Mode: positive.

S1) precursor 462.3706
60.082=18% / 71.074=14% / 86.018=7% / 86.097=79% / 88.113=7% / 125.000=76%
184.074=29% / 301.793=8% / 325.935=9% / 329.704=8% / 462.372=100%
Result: Ion formula C25H53NO4P+; adduct and structure open. Retention 140 s. CE 40.
Peak formulas, by exact mass: 60.082 C3H10N+; 86.097 C5H12N+; 88.113 C5H14N+; 125.000 C2H6O4P+; 184.074 C5H15NO4P+; 462.372 precursor

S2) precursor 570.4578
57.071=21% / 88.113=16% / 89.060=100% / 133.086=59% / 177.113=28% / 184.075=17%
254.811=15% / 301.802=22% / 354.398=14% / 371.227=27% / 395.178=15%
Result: Likely formula C29H60O9 ([M+NH4]+, ion C29H64NO9+). Retention 141 s. CE 40.
Peak formulas, by exact mass: 57.071 C4H9+; 89.060 C4H9O2+; 133.086 C6H13O3+; 177.113 C8H17O4+
Chance of each structure for C29H60O9 [M+NH4]+: CCCCCCCCCCCC(C)OCCOCCOCCOCCOCCOCCOCCOCCO 0.26; CCCCCCCCCCCCCOCCOCCOCCOCCOCCOCCOCCOCCO 0.14; CCCCCCCCCCC(CC)OCCOCCOCCOCCOCCOCCOCCOCCO (in silico) 0.04; CCCCCCC(CCCCCC)OCCOCCOCCOCCOCCOCCOCCOCCO (in silico) 0.03; none of these 0.53

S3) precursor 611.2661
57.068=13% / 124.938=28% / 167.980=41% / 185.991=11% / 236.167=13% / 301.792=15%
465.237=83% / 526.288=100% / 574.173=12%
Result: No confident match or formula. Retention 142 s. CE 40.

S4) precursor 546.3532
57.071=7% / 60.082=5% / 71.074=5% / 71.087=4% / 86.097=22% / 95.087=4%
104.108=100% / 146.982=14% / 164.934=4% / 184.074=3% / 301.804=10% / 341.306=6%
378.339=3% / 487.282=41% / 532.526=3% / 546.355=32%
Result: Ion formula C26H54NNaO7P+; adduct and structure open. Class: Glycerophospholipids. Retention 141 s. CE 40.
Peak formulas, by exact mass: 57.071 C4H9+; 60.082 C3H10N+; 86.097 C5H12N+; 104.108 C5H14NO+; 146.982 C2H5NaO4P+; 487.282 C23H45NaO7P+ loss of C3H9N; 546.355 precursor

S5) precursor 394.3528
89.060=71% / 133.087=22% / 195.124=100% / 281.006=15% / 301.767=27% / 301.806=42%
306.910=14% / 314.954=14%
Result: Likely formula C21H44O5 ([M+NH4]+, ion C21H48NO5+). Retention 135 s. CE 40.
Peak formulas, by exact mass: 195.124 C8H19O5+
Chance of each structure for C21H44O5 [M+NH4]+: 2-[2-[2-(2-tridecoxyethoxy)ethoxy]ethoxy]ethanol, CCCCCCCCCCCCCOCCOCCOCCOCCO 0.14; none of these 0.86

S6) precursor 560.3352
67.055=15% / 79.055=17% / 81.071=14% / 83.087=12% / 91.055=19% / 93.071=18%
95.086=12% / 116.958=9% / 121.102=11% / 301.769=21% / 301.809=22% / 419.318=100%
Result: Ion formula C28H51NO8P+; adduct and structure open. Class: Glycerophospholipids. Retention 142 s. CE 40.
Peak formulas, by exact mass: 67.055 C5H7+; 79.055 C6H7+; 81.071 C6H9+; 83.087 C6H11+; 91.055 C7H7+; 93.071 C7H9+; 95.086 C7H11+; 121.102 C9H13+; 419.318 C26H43O4+

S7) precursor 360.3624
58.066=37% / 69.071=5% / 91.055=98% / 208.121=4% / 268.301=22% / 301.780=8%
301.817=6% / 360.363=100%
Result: Ion formula C25H46N+; adduct and structure open. Retention 136 s. CE 40.
Peak formulas, by exact mass: 58.066 C3H8N+; 69.071 C5H9+; 91.055 C7H7+; 268.301 C18H38N+ loss of C7H8; 360.363 precursor

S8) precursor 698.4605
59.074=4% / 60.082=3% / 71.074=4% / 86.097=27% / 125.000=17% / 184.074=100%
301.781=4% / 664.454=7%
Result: Not annotated. Retention 134 s. CE 40.

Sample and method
Species: Homo sapiens
Instrument: Thermo Q Exactive HF hybrid Orbitrap
Sample metadata: time: 4 days; material: A549 cells; treatment: mock infection (DMEM only); strain: A549
Study: Evolutionary genomics identifies host-directed therapeutics to treat intracellular bacterial infections
